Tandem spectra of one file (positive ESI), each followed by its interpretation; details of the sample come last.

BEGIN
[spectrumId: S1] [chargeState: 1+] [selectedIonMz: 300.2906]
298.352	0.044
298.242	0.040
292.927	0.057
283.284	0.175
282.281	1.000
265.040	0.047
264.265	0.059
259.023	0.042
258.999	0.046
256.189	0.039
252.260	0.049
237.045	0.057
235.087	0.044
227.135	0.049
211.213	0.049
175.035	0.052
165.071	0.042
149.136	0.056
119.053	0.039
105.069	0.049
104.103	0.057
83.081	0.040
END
Ion C18H38NO2+, likely [M+H]+ of C18H37NO2; structure open. (p = 0.91). Elutes at 7.8 min.
Assigned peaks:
- m/z 282.281 C18H36NO+ (H2O lost)

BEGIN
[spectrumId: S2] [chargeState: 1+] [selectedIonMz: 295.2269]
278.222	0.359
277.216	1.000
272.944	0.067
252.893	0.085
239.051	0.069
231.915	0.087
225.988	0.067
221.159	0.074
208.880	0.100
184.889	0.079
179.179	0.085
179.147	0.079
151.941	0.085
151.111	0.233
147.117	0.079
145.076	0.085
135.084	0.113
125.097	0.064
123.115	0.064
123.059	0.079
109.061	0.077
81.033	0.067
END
Composition C18H31O3+; not identified further. (p = 1.00). Elutes at 8.6 min.
Assigned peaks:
- m/z 81.033 C5H5O+
- m/z 125.097 C8H13O+
- m/z 147.117 C11H15+
- m/z 151.111 C10H15O+
- m/z 179.179 C13H23+
- m/z 277.216 C18H29O2+ (H2O lost)

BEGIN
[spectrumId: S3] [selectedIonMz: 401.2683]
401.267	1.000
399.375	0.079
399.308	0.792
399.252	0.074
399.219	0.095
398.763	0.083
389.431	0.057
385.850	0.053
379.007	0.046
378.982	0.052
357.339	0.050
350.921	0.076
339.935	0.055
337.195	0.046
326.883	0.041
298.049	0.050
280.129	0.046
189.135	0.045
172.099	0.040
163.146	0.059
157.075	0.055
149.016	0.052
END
Not annotated. Elutes at 9.6 min.

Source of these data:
Species: Mus musculus
Acquired on: Bruker impact HD (Q-TOF)
Preparation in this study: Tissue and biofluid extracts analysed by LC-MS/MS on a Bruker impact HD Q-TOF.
Treatment: poly(I:C) (maternal immune stimulation)
Material: maternal liver
Time: embryonic day 17.5
Title: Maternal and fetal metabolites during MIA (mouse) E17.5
Tags: Microbiome, pregnancy, fetomaternal
